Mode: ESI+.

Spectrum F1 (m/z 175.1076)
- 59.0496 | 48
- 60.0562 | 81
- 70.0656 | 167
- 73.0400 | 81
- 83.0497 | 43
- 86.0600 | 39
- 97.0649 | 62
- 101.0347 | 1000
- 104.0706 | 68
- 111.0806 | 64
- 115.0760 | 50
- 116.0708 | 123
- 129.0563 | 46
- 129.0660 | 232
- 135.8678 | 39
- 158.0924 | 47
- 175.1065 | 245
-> C7H15N2O3+; most likely C7H14N2O3 as [M+H]+. No structure assigned. (p = 0.81). Observed at 81 s.
Chance of each structure for C7H14N2O3 [M+H]+: 4,5-diethoxyimidazolidin-2-one, CCOC1NC(=O)NC1OCC: 34%; none of these: 66%
Assigned peaks: 59.0496 = C3H7O+; 70.0656 = C4H8N+; 73.0400 = C2H5N2O+; 83.0497 = C5H7O+ (loss of C2H8N2O2); 97.0649 = C6H9O+ (loss of CH6N2O2); 101.0347 = C3H5N2O2+ (loss of C4H10O); 104.0706 = C4H10NO2+ (loss of C3H5NO); 115.0760 = C6H11O2+ (loss of CH4N2O); 116.0708 = C5H10NO2+ (loss of C2H5NO); 129.0660 = C5H9N2O2+ (loss of C2H6O); 175.1065 = precursor

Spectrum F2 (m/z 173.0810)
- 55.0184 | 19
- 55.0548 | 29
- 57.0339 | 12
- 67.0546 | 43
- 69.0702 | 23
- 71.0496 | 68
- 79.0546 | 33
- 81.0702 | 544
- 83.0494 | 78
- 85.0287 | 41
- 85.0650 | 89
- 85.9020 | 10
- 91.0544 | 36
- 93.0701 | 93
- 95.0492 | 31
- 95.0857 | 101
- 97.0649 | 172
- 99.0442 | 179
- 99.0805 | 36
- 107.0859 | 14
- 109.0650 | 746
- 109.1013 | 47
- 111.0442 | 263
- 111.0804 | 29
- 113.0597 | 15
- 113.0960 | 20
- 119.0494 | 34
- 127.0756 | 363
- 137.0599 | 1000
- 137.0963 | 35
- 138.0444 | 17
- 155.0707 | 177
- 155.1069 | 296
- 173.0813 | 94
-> Ion formula C8H13O4+; adduct and structure open. (p = 1.00). Observed at 69 s.
Assigned peaks: 67.0546 = C5H7+; 71.0496 = C4H7O+; 81.0702 = C6H9+ (loss of C2H4O4); 83.0494 = C5H7O+ (loss of C3H6O3); 85.0287 = C4H5O2+ (loss of C4H8O2); 85.0650 = C5H9O+ (loss of C3H4O3); 93.0701 = C7H9+ (loss of CH4O4); 95.0857 = C7H11+ (loss of CH2O4); 97.0649 = C6H9O+ (loss of C2H4O3); 99.0442 = C5H7O2+ (loss of C3H6O2); 109.0650 = C7H9O+ (loss of CH2O2 + H2O); 111.0442 = C6H7O2+ (loss of C2H6O2); 127.0756 = C7H11O2+ (loss of CH2O2); 137.0599 = C8H9O2+ (loss of 2 H2O); 155.0707 = C8H11O3+ (loss of H2O); 173.0813 = precursor

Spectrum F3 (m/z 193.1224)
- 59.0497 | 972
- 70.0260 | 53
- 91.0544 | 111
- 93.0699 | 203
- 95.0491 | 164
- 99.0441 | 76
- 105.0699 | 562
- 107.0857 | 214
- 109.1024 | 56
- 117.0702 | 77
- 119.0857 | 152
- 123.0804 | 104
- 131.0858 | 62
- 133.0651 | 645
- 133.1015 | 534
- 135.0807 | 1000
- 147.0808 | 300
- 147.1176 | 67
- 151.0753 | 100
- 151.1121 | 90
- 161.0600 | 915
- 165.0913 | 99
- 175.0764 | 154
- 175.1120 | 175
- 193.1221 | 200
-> Ion formula C12H17O2+; adduct and structure open. (p = 0.99). Observed at 117 s.
Assigned peaks: 59.0497 = C3H7O+; 91.0544 = C7H7+; 93.0699 = C7H9+; 95.0491 = C6H7O+ (loss of C6H10O); 99.0441 = C5H7O2+ (loss of C7H10); 105.0699 = C8H9+ (loss of C4H8O2); 107.0857 = C8H11+ (loss of C4H6O2); 117.0702 = C9H9+ (loss of C3H8O2); 119.0857 = C9H11+ (loss of C3H6O2); 131.0858 = C10H11+ (loss of C2H6O2); 133.0651 = C9H9O+ (loss of C3H8O); 133.1015 = C10H13+ (loss of C2H4O2); 135.0807 = C9H11O+ (loss of C3H6O); 147.0808 = C10H11O+ (loss of C2H6O); 147.1176 = C11H15+ (loss of CH2O2); 151.0753 = C9H11O2+ (loss of C3H6); 151.1121 = C10H15O+ (loss of C2H2O); 165.0913 = C10H13O2+ (loss of C2H4); 175.1120 = C12H15O+ (loss of H2O); 193.1221 = precursor

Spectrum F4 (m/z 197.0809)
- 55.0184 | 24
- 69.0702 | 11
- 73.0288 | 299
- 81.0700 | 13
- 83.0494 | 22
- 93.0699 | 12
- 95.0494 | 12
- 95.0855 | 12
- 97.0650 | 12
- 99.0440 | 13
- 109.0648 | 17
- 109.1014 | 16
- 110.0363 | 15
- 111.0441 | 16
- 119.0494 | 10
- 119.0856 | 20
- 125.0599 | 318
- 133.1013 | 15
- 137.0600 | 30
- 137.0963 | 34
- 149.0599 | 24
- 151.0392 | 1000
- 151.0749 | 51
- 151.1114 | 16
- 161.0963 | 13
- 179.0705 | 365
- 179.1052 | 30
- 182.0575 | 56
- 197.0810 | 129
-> Ion formula C10H13O4+; adduct and structure open. Class: Organooxygen compounds. (p = 1.00). Observed at 121 s.
Assigned peaks: 73.0288 = C3H5O2+; 125.0599 = C7H9O2+ (loss of C3H4O2); 151.0392 = C8H7O3+ (loss of C2H6O); 151.0749 = C9H11O2+ (loss of CH2O2); 179.0705 = C10H11O3+ (loss of H2O); 197.0810 = precursor

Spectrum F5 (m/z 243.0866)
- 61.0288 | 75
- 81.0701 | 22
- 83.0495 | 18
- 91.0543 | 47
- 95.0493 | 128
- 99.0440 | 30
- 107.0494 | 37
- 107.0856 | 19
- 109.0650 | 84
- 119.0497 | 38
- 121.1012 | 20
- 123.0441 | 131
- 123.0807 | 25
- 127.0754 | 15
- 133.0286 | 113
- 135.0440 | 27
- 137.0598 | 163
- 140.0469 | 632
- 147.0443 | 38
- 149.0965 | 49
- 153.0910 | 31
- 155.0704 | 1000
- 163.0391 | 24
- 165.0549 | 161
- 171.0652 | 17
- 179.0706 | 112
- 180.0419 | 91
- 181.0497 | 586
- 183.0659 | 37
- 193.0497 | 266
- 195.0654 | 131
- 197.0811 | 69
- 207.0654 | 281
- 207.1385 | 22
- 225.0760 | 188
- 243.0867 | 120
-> C11H15O6+; most likely C11H14O6 as [M+H]+. No structure assigned. Class: Organooxygen compounds. (p = 0.99). Observed at 73 s.
Chance of each structure for C11H14O6 [M+H]+: 2,3-dihydroxy-1-(4-hydroxy-3,5-dimethoxyphenyl)propan-1-one, COc1cc(C(=O)C(O)CO)cc(OC)c1O: 48%; methyl 2-hydroxy-2-(4-hydroxy-3,5-dimethoxyphenyl)acetate, COC(=O)C(O)c1cc(OC)c(O)c(OC)c1: 4%; none of these: 48%
Assigned peaks: 61.0288 = C2H5O2+; 91.0543 = C7H7+; 95.0493 = C6H7O+; 109.0650 = C7H9O+; 123.0441 = C7H7O2+; 133.0286 = C8H5O2+; 137.0598 = C8H9O2+; 140.0469 = C7H8O3+•; 155.0704 = C8H11O3+ (loss of C3H4O3); 165.0549 = C9H9O3+ (loss of C2H6O3); 179.0706 = C10H11O3+ (loss of CH2O2 + H2O); 181.0497 = C9H9O4+ (loss of C2H6O2); 193.0497 = C10H9O4+ (loss of CH6O2); 195.0654 = C10H11O4+ (loss of CH4O2); 197.0811 = C10H13O4+ (loss of CH2O2); 207.0654 = C11H11O4+ (loss of 2 H2O); 225.0760 = C11H13O5+ (loss of H2O); 243.0867 = precursor

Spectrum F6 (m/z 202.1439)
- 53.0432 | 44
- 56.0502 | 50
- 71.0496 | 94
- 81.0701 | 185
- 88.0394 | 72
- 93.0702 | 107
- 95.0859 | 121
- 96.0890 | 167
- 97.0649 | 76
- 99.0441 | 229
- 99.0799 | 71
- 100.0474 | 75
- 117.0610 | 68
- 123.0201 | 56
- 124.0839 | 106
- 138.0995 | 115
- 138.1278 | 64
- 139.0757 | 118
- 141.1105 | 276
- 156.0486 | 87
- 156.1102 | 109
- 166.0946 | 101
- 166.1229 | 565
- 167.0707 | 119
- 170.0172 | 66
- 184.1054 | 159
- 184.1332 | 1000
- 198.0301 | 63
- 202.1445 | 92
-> Ion formula C10H20NO3+; adduct and structure open. (p = 1.00). Observed at 113 s.
Assigned peaks: 56.0502 = C3H6N+; 71.0496 = C4H7O+; 81.0701 = C6H9+; 88.0394 = C3H6NO2+; 93.0702 = C7H9+; 95.0859 = C7H11+; 97.0649 = C6H9O+; 99.0441 = C5H7O2+; 99.0799 = C6H11O+; 138.1278 = C9H16N+ (loss of CH2O2 + H2O); 139.0757 = C8H11O2+ (loss of C2H9NO); 166.1229 = C10H16NO+ (loss of 2 H2O); 184.1332 = C10H18NO2+ (loss of H2O); 202.1445 = precursor

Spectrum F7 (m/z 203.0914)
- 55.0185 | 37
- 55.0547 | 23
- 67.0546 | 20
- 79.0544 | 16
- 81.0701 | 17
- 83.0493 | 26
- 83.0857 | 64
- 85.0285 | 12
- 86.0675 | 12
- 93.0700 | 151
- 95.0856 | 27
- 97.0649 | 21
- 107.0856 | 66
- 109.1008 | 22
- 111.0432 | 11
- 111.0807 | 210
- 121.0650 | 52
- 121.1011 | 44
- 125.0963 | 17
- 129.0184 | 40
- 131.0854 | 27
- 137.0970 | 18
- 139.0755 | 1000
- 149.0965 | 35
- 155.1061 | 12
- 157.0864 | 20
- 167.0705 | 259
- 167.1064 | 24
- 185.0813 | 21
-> Level 3: related to the [M+H]+ ion of Azelaic acid, O=C(O)CCCCCCCC(=O)O, with +O -H2 (+13.9793 Da). (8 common, 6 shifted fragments) So [M+H]+ of C9H14O5. The scaffold is a hypothesis. Observed at 110 s.
Assigned peaks: 55.0185 = C3H3O+; 55.0547 = C4H7+; 67.0546 = C5H7+; 79.0544 = C6H7+; 81.0701 = C6H9+; 83.0493 = C5H7O+; 83.0857 = C6H11+; 85.0285 = C4H5O2+; 93.0700 = C7H9+; 97.0649 = C6H9O+; 107.0856 = C8H11+ (loss of CH4O5); 111.0807 = C7H11O+ (loss of C2H4O4); 121.0650 = C8H9O+ (loss of CH6O4); 125.0963 = C8H13O+ (loss of CH2O4); 139.0755 = C8H11O2+ (loss of CH2O2 + H2O); 157.0864 = C8H13O3+ (loss of CH2O2); 167.0705 = C9H11O3+ (loss of 2 H2O); 185.0813 = C9H13O4+ (loss of H2O)

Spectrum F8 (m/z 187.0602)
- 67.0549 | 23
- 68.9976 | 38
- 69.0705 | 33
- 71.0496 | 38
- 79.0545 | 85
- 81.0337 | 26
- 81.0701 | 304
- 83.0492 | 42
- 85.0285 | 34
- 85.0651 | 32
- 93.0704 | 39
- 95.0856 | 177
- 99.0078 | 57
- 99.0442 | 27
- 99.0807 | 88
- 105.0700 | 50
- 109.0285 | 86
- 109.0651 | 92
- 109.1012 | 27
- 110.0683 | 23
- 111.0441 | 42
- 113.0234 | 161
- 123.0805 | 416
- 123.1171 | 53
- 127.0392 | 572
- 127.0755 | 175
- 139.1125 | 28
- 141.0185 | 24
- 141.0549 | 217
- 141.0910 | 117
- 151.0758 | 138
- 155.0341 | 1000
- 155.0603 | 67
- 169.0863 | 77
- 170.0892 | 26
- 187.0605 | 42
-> C8H11O5+; most likely C8H10O5 as [M+H]+. No structure assigned. (p = 0.82). Observed at 95 s.
Chance of each structure for C8H10O5 [M+H]+: methyl 2-(3-methoxy-5-oxo-2H-furan-2-yl)acetate, COC(=O)CC1OC(=O)C=C1OC: 18%; none of these: 82%
Assigned peaks: 79.0545 = C6H7+; 81.0701 = C6H9+; 83.0492 = C5H7O+; 99.0078 = C4H3O3+ (loss of C4H8O2); 99.0807 = C6H11O+ (loss of C2O4); 109.0285 = C6H5O2+ (loss of C2H6O3); 109.0651 = C7H9O+ (loss of CH2O4); 111.0441 = C6H7O2+ (loss of C2H4O3); 113.0234 = C5H5O3+ (loss of C3H6O2); 127.0392 = C6H7O3+ (loss of C2H4O2); 141.0549 = C7H9O3+ (loss of CH2O2); 155.0341 = C7H7O4+ (loss of CH4O); 187.0605 = precursor

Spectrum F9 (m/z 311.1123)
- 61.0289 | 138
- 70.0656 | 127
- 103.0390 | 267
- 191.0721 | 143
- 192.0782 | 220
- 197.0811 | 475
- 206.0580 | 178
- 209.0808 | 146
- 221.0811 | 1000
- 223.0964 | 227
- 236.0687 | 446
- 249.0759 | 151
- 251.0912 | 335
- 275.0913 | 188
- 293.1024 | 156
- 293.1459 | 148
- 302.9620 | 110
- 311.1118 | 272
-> C15H19O7+ fits the precursor and fragments; [M+H]+ of C15H18O7. Structure not assigned. Observed at 116 s.
Assigned peaks: 61.0289 = C2H5O2+; 103.0390 = C4H7O3+; 192.0782 = C11H12O3+•; 197.0811 = C10H13O4+; 206.0580 = C11H10O4+•; 209.0808 = C11H13O4+; 221.0811 = C12H13O4+ (loss of C3H6O3); 223.0964 = C12H15O4+ (loss of C3H4O3); 236.0687 = C12H12O5+•; 249.0759 = C13H13O5+ (loss of C2H6O2); 251.0912 = C13H15O5+ (loss of C2H4O2); 275.0913 = C15H15O5+ (loss of 2 H2O); 293.1024 = C15H17O6+ (loss of H2O); 311.1118 = precursor

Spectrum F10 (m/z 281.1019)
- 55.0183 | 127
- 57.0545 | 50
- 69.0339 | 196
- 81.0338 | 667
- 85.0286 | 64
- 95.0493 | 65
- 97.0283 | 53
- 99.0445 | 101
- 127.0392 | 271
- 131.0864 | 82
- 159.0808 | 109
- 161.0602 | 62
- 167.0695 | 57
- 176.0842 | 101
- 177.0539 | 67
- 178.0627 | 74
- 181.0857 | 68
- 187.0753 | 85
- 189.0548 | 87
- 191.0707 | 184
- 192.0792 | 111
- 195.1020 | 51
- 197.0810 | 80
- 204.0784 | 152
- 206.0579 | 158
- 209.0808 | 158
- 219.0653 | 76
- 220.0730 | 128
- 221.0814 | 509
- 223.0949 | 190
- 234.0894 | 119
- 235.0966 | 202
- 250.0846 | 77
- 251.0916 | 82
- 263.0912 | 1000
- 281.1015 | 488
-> Ion formula C14H17O6+; adduct and structure open. (p = 0.96). Observed at 116 s.
Assigned peaks: 55.0183 = C3H3O+; 69.0339 = C4H5O+; 81.0338 = C5H5O+; 85.0286 = C4H5O2+; 95.0493 = C6H7O+; 97.0283 = C5H5O2+; 99.0445 = C5H7O2+; 127.0392 = C6H7O3+; 131.0864 = C10H11+; 159.0808 = C11H11O+; 161.0602 = C10H9O2+; 176.0842 = C11H12O2+•; 177.0539 = C10H9O3+; 181.0857 = C10H13O3+; 187.0753 = C12H11O2+ (loss of C2H6O4); 189.0548 = C11H9O3+ (loss of C3H8O3); 191.0707 = C11H11O3+ (loss of C3H6O3); 192.0792 = C11H12O3+•; 195.1020 = C11H15O3+ (loss of C3H2O3); 197.0810 = C10H13O4+ (loss of C4H4O2); 204.0784 = C12H12O3+•; 206.0579 = C11H10O4+•; 209.0808 = C11H13O4+ (loss of C3H4O2); 219.0653 = C12H11O4+ (loss of C2H6O2); 220.0730 = C12H12O4+•; 221.0814 = C12H13O4+ (loss of C2H4O2); 234.0894 = C13H14O4+•; 235.0966 = C13H15O4+ (loss of CH2O2); 251.0916 = C13H15O5+ (loss of CH2O); 263.0912 = C14H15O5+ (loss of H2O); 281.1015 = precursor

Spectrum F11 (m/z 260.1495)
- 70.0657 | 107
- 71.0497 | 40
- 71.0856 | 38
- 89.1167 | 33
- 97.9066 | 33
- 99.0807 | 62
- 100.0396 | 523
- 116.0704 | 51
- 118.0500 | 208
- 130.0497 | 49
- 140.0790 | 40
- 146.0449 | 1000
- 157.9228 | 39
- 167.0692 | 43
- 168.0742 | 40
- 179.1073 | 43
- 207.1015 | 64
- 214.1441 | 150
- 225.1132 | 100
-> C12H22NO5+; most likely C12H21NO5 as [M+H]+. No structure assigned. Class: Carboxylic acids and derivatives. (p = 0.96). Observed at 107 s.
Assigned peaks: 70.0657 = C4H8N+; 71.0497 = C4H7O+; 99.0807 = C6H11O+; 100.0396 = C4H6NO2+; 116.0704 = C5H10NO2+; 118.0500 = C4H8NO3+; 130.0497 = C5H8NO3+; 146.0449 = C5H8NO4+; 179.1073 = C11H15O2+ (loss of CH7NO3); 207.1015 = C12H15O3+ (loss of 2 H2O + NH3); 214.1441 = C11H20NO3+ (loss of CH2O2); 225.1132 = C12H17O4+ (loss of H2O + NH3)

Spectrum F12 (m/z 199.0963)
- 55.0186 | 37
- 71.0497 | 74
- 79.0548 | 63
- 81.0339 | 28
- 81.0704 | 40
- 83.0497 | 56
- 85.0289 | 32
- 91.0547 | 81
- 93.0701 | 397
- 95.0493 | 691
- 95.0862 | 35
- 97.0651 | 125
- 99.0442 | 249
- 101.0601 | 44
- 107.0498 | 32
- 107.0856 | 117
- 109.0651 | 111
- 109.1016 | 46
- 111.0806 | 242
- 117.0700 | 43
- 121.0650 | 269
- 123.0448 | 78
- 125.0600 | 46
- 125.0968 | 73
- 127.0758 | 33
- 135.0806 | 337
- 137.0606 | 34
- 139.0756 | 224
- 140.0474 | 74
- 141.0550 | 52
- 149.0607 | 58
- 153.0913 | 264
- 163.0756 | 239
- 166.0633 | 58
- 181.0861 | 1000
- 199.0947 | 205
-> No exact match. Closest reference: 7,8-dihydroxy-3,5,7-trimethyl-8,8a-dihydro-1H-isochromen-6(7H)-one, CC1=CC2=C(C)C(=O)C(C)(O)C(O)C2CO1 ([M+H]+ 225.1121), shifted by -26.0157 (-C2H2). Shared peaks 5, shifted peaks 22. Ion C10H15O4+, neutral C10H14O4. The link is tentative. Observed at 73 s.
Assigned peaks: 79.0548 = C6H7+; 81.0339 = C5H5O+; 81.0704 = C6H9+; 83.0497 = C5H7O+; 91.0547 = C7H7+; 93.0701 = C7H9+; 95.0493 = C6H7O+; 97.0651 = C6H9O+; 107.0498 = C7H7O+ (loss of C3H8O3); 107.0856 = C8H11+ (loss of C2H4O4); 109.0651 = C7H9O+ (loss of C3H6O3); 109.1016 = C8H13+ (loss of C2H2O4); 111.0806 = C7H11O+ (loss of C3H4O3); 117.0700 = C9H9+ (loss of CH6O4); 121.0650 = C8H9O+ (loss of C2H6O3); 123.0448 = C7H7O2+ (loss of C3H8O2); 125.0968 = C8H13O+ (loss of C2H2O3); 135.0806 = C9H11O+ (loss of CH2O2 + H2O); 137.0606 = C8H9O2+ (loss of C2H6O2); 139.0756 = C8H11O2+ (loss of C2H4O2); 149.0607 = C9H9O2+ (loss of CH6O2); 153.0913 = C9H13O2+ (loss of CH2O2); 163.0756 = C10H11O2+ (loss of 2 H2O); 181.0861 = C10H13O3+ (loss of H2O); 199.0947 = precursor

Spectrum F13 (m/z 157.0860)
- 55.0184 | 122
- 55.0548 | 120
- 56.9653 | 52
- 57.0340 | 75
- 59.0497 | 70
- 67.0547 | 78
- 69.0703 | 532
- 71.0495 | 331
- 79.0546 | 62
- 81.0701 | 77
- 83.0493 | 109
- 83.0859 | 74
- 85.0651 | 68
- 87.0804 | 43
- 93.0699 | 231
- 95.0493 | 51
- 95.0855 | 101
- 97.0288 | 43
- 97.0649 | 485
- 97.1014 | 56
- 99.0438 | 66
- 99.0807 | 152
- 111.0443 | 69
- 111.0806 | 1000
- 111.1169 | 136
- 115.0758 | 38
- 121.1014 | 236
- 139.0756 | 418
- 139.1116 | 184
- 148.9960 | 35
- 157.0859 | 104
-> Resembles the [M+H]+ spectrum of FA 9:2 (m/z 155.1067); the precursor differs by +O -CH2. (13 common, 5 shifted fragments) Formula C8H12O3, [M+H]+. The formula is firmer than the structure. Observed at 118 s.
Assigned peaks: 55.0548 = C4H7+; 57.0340 = C3H5O+; 59.0497 = C3H7O+ (loss of C5H6O2); 67.0547 = C5H7+ (loss of C3H6O3); 69.0703 = C5H9+ (loss of C3H4O3); 71.0495 = C4H7O+ (loss of C4H6O2); 79.0546 = C6H7+ (loss of C2H6O3); 81.0701 = C6H9+ (loss of C2H4O3); 83.0493 = C5H7O+ (loss of C3H6O2); 83.0859 = C6H11+ (loss of C2H2O3); 85.0651 = C5H9O+ (loss of C3H4O2); 93.0699 = C7H9+ (loss of CH2O2 + H2O); 95.0493 = C6H7O+ (loss of C2H6O2); 95.0855 = C7H11+ (loss of CH2O3); 97.0288 = C5H5O2+ (loss of C3H8O); 97.0649 = C6H9O+ (loss of C2H4O2); 99.0438 = C5H7O2+ (loss of C3H6O); 99.0807 = C6H11O+ (loss of C2H2O2); 111.0443 = C6H7O2+ (loss of C2H6O); 111.0806 = C7H11O+ (loss of CH2O2); 139.0756 = C8H11O2+ (loss of H2O); 157.0859 = precursor

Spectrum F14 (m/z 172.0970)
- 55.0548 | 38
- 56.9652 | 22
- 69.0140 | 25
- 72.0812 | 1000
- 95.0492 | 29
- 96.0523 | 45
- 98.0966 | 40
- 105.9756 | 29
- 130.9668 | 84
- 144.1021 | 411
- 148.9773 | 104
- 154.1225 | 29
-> Ion formula C8H14NO3+; adduct and structure open. (p = 1.00). Observed at 82 s.
Assigned peaks: 72.0812 = C4H10N+; 98.0966 = C6H12N+ (loss of C2H2O3); 144.1021 = C7H14NO2+ (loss of CO)

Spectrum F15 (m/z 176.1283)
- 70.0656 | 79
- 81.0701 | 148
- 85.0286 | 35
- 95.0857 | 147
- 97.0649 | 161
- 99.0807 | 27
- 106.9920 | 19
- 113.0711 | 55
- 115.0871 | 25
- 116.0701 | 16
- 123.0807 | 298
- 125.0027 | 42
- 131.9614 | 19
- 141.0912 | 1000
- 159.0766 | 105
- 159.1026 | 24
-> C8H18NO3+; most likely C8H14O3 as [M+NH4]+. No structure assigned. (p = 0.93). Observed at 68 s.
Assigned peaks: 81.0701 = C6H9+ (loss of C2H9NO3); 95.0857 = C7H11+ (loss of CH7NO3); 97.0649 = C6H9O+ (loss of C2H9NO2); 141.0912 = C8H13O2+ (loss of H2O + NH3)

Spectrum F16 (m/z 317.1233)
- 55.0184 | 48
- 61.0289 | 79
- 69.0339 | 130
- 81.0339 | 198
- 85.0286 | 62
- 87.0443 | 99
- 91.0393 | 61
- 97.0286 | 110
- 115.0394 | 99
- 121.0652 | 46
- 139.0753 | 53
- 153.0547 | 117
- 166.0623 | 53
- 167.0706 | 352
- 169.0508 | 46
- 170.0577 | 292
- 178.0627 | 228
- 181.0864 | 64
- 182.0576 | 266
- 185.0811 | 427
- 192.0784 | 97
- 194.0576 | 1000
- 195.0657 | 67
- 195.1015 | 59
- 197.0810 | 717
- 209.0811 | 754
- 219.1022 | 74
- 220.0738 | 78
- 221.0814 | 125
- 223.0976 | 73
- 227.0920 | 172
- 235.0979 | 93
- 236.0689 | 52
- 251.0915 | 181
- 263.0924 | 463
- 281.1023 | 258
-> C14H21O8+; most likely C14H20O8 as [M+H]+. No structure assigned. (p = 0.97). Observed at 116 s.
Assigned peaks: 55.0184 = C3H3O+; 61.0289 = C2H5O2+; 69.0339 = C4H5O+; 81.0339 = C5H5O+; 85.0286 = C4H5O2+; 87.0443 = C4H7O2+; 91.0393 = C3H7O3+; 97.0286 = C5H5O2+; 115.0394 = C5H7O3+; 121.0652 = C8H9O+; 139.0753 = C8H11O2+; 153.0547 = C8H9O3+; 167.0706 = C9H11O3+; 169.0508 = C8H9O4+; 170.0577 = C8H10O4+•; 178.0627 = C10H10O3+•; 181.0864 = C10H13O3+; 182.0576 = C9H10O4+•; 185.0811 = C9H13O4+; 194.0576 = C10H10O4+•; 195.0657 = C10H11O4+; 195.1015 = C11H15O3+; 197.0810 = C10H13O4+; 209.0811 = C11H13O4+; 219.1022 = C13H15O3+ (loss of CH6O5); 221.0814 = C12H13O4+ (loss of C2H8O4); 223.0976 = C12H15O4+ (loss of C2H6O4); 227.0920 = C11H15O5+ (loss of C3H6O3); 251.0915 = C13H15O5+ (loss of CH6O3); 263.0924 = C14H15O5+ (loss of 3 H2O); 281.1023 = C14H17O6+ (loss of 2 H2O)

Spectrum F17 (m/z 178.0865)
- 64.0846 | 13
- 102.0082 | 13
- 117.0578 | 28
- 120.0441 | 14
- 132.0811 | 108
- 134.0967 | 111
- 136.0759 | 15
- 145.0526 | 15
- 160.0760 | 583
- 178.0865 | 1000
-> C10H12NO2+; most likely C10H11NO2 as [M+H]+. No structure assigned. (p = 0.89). Observed at 97 s.
Chance of each structure for C10H11NO2 [M+H]+: CN1CC23CC1C=CC2=CC(=O)O3: 6%; 3-(methylaminomethyl)-3H-2-benzofuran-1-one, CNCC1OC(=O)c2ccccc21: 6%; none of these: 88%
Assigned peaks: 132.0811 = C9H10N+ (loss of CH2O2); 134.0967 = C9H12N+ (loss of CO2); 160.0760 = C10H10NO+ (loss of H2O); 178.0865 = precursor

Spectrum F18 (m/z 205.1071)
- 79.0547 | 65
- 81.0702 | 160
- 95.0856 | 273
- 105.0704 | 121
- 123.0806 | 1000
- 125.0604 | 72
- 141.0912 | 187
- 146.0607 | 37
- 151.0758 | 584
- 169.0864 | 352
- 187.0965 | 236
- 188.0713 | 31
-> C9H17O5+; most likely C9H16O5 as [M+H]+. No structure assigned. (p = 0.99). Observed at 88 s.
Chance of each structure for C9H16O5 [M+H]+: 4-hydroxynonanedioic acid, O=C(O)CCCCC(O)CCC(=O)O: 15%; 3-hydroxynonanedioic acid, O=C(O)CCCCCC(O)CC(=O)O (in silico): 8%; 2-hydroxynonanedioic acid, O=C(O)CCCCCCC(O)C(=O)O: 7%; none of these: 70%
Assigned peaks: 79.0547 = C6H7+; 81.0702 = C6H9+; 95.0856 = C7H11+; 105.0704 = C8H9+; 125.0604 = C7H9O2+ (loss of C2H8O3); 141.0912 = C8H13O2+ (loss of CH2O2 + H2O); 151.0758 = C9H11O2+ (loss of 3 H2O); 169.0864 = C9H13O3+ (loss of 2 H2O); 187.0965 = C9H15O4+ (loss of H2O)

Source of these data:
Source: Homo sapiens
Instrument: Q Exactive
Material: skin swab
Study: Pharm vs Control Skin study
